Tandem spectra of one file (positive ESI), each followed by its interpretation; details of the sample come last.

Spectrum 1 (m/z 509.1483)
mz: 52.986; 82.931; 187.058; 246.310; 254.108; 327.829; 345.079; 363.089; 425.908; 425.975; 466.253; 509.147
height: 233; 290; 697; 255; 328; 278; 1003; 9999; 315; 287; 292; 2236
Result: Ion C18H30NaO15+, likely [M+Na]+ of C18H30O15; structure open. Class: Organooxygen compounds. Eluted at 1.9 min.

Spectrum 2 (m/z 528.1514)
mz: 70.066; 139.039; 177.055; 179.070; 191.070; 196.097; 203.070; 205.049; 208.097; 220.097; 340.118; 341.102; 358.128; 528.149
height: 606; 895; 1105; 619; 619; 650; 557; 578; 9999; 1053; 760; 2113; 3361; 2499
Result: Ion C26H26NO11+, likely [M+H]+ of C26H25NO11; structure open. Class: Flavonoids. Eluted at 1.9 min.
Possible structures for C26H25NO11 [M+H]+ (probability): O=C(OC1Cc2c(O)cc(O)c(C3CCCN3)c2OC1c1cc(O)c(O)c(O)c1)c1cc(O)c(O)c(O)c1 (in silico), p=15% | other, p=85%

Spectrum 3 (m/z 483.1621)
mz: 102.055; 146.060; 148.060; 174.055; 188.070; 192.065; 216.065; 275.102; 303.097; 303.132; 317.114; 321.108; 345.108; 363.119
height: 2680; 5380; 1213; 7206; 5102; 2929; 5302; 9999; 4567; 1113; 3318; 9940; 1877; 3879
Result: Ion C21H27N2O11+, likely [M+H]+ of C21H26N2O11; structure open. Eluted at 1.9 min.

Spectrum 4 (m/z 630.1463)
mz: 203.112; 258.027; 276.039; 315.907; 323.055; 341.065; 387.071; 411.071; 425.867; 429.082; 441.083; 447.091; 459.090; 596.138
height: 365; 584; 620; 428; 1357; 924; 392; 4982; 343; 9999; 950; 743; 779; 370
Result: Unassigned. Eluted at 2.3 min.

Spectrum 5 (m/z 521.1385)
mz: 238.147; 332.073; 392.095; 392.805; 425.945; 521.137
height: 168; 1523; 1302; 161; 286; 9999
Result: No annotation. Eluted at 2.3 min.

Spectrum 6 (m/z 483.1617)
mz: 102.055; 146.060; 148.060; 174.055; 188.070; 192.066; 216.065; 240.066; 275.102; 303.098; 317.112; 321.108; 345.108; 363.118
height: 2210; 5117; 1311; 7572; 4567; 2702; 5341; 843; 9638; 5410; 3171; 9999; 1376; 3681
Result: Assigned ions: 321.108 C15H17N2O6+, 303.098 C15H15N2O5+, 275.102 C14H15N2O4+, 174.055 C10H8NO2+. Ion C21H27N2O11+, likely [M+H]+ of C21H26N2O11; structure open. Eluted at 3.2 min.

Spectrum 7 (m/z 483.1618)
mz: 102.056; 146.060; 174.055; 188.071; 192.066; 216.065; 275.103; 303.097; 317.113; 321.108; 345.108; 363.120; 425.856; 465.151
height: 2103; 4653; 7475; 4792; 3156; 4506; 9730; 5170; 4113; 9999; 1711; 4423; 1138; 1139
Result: Fragments: 321.108 C15H17N2O6+, 275.103 C14H15N2O4+, 174.055 C10H8NO2+. Ion C21H27N2O11+, likely [M+H]+ of C21H26N2O11; structure open. Eluted at 3.2 min.

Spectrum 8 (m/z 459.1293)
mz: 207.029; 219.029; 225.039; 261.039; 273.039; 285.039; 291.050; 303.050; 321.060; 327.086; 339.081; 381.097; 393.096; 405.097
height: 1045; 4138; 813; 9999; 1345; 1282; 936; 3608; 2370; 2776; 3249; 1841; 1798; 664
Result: Fragments: 327.086 C18H15O6+, 303.050 C15H11O7+, 261.039 C13H9O6+, 219.029 C11H7O5+. Composition C23H23O10+; not identified further. Eluted at 3.6 min.

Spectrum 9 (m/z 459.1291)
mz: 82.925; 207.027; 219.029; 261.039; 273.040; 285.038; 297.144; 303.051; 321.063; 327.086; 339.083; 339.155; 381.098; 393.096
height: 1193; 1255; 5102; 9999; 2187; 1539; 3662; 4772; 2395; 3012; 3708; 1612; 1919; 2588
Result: Fragments: 261.039 C13H9O6+, 219.029 C11H7O5+. Composition C23H23O10+; not identified further. Eluted at 3.7 min.

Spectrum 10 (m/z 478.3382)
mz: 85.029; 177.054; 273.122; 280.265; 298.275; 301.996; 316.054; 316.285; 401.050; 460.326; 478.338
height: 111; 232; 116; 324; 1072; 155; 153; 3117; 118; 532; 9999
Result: Ion C24H48NO8+, likely [M+H]+ of C24H47NO8; structure open. Eluted at 3.7 min.

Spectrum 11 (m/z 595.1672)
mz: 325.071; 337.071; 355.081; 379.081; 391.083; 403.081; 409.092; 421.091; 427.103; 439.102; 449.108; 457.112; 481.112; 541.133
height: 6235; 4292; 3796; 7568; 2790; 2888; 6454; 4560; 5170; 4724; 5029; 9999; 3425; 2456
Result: C27H30O15, seen as [M+H]+. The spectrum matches Vicenin 2, O=c1cc(-c2ccc(O)cc2)oc2c(C3OC(CO)C(O)C(O)C3O)c(O)c(C3OC(CO)C(O)C(O)C3O)c(O)c12 (MSI level 2). Stereochemistry is not determined. Eluted at 3.8 min.

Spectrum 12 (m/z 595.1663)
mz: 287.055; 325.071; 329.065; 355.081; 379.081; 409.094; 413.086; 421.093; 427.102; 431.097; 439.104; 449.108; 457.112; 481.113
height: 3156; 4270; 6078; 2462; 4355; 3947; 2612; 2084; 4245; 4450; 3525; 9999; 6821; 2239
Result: Composition C27H31O15+; not identified further. Eluted at 3.8 min.

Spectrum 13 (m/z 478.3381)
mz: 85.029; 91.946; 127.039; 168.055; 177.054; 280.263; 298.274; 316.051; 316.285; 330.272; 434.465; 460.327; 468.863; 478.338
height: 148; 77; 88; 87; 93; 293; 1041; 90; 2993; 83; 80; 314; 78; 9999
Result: Ion C24H48NO8+, likely [M+H]+ of C24H47NO8; structure open. Eluted at 3.8 min.

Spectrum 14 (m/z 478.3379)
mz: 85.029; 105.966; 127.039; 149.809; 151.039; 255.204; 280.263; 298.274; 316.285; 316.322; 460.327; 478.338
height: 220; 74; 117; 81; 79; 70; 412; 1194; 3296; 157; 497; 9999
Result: Ion C24H48NO8+, likely [M+H]+ of C24H47NO8; structure open. Eluted at 3.9 min.

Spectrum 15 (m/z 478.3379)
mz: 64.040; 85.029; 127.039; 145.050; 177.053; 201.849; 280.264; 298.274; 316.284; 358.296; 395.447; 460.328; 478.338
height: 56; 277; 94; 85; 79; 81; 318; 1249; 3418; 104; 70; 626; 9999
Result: Ion C24H48NO8+, likely [M+H]+ of C24H47NO8; structure open. Eluted at 3.9 min.

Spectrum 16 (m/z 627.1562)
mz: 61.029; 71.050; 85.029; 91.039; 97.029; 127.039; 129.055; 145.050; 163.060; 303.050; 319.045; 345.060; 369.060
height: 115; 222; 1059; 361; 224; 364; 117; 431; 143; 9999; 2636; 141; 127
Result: Composition C27H31O17+; not identified further. Eluted at 3.9 min.

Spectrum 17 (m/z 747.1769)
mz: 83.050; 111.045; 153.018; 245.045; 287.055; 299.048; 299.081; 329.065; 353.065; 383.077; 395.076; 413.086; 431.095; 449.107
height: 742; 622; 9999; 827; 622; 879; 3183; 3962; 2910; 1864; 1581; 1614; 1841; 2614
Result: Ion C34H35O19+, likely [M+H]+ of C34H34O19; structure open. Eluted at 3.9 min.

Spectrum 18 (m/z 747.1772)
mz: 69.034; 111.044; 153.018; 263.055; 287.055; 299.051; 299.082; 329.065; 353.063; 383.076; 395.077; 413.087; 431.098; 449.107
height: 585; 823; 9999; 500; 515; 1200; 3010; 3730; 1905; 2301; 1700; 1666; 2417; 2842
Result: Ion C34H35O19+, likely [M+H]+ of C34H34O19; structure open. Class: Flavonoids. Eluted at 3.9 min.

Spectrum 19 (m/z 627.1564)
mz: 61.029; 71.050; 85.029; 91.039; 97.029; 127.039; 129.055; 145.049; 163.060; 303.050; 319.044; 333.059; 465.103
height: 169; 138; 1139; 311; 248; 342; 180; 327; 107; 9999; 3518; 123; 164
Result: Composition C27H31O17+; not identified further. Eluted at 4.0 min.

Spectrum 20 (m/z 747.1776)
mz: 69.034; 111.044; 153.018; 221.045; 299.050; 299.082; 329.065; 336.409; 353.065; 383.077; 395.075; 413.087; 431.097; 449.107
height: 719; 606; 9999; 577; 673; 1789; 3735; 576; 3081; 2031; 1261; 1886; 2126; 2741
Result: Ion C34H35O19+, likely [M+H]+ of C34H34O19; structure open. Eluted at 4.0 min.

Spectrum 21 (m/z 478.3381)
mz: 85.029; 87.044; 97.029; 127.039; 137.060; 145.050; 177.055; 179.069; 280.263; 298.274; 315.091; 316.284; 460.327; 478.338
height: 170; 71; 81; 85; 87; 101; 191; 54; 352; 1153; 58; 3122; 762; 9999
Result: Ion C24H48NO8+, likely [M+H]+ of C24H47NO8; structure open. Eluted at 4.0 min.

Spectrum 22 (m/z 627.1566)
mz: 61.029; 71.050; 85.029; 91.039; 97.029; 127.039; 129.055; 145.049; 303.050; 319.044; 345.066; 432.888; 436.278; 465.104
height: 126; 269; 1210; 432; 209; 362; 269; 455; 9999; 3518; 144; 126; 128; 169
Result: Composition C27H31O17+; not identified further. Eluted at 4.0 min.

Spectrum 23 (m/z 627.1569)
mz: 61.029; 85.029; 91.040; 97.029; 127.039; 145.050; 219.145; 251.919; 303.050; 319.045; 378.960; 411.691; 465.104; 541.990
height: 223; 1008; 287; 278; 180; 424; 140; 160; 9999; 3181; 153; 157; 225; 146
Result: Composition C27H31O17+; not identified further. Class: Flavonoids. Eluted at 4.0 min.

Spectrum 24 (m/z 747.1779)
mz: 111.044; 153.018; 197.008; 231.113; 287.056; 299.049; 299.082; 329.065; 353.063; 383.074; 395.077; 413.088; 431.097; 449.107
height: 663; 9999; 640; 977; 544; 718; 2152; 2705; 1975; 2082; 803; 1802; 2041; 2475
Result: Ion C34H35O19+, likely [M+H]+ of C34H34O19; structure open. Eluted at 4.0 min.

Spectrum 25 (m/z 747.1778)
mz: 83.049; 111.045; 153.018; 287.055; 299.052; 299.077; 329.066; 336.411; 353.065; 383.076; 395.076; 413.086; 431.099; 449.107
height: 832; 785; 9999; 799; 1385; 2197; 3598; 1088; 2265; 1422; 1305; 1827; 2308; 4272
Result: Assigned ions: 449.107 C21H21O11+, 431.099 C21H19O10+, 329.066 C17H13O7+, 153.018 C7H5O4+. Ion C34H35O19+, likely [M+H]+ of C34H34O19; structure open. Eluted at 4.0 min.

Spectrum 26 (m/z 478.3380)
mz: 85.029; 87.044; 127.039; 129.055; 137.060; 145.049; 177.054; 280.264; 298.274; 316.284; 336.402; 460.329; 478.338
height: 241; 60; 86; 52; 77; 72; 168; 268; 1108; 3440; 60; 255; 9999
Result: Assigned ions: 460.329 C24H46NO7+, 316.284 C18H38NO3+, 298.274 C18H36NO2+, 280.264 C18H34NO+. Composition C24H48NO8+; not identified further. Eluted at 4.0 min.

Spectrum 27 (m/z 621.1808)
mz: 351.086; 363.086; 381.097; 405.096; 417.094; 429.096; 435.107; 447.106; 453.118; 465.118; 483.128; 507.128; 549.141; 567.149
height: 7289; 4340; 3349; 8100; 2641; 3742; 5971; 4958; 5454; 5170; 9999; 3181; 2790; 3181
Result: Ion C29H33O15+, likely [M+H]+ of C29H32O15; structure open. Eluted at 4.1 min.

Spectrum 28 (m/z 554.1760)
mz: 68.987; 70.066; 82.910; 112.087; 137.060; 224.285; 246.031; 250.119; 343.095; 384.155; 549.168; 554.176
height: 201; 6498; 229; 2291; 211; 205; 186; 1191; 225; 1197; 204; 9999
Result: No annotation. Eluted at 4.1 min.

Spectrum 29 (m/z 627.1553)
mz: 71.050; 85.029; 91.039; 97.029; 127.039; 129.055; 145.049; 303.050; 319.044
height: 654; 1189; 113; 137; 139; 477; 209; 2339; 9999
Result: Composition C27H31O17+; not identified further. Eluted at 4.1 min.

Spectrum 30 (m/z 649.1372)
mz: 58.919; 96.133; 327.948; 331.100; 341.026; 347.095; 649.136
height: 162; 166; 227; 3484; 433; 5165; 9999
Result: Ion C27H30NaO17+, likely [M+Na]+ of C27H30O17; structure open. Eluted at 4.1 min.

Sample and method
Source: Neptunia lutea
Acquired on: Orbitrap Fusion
Sample: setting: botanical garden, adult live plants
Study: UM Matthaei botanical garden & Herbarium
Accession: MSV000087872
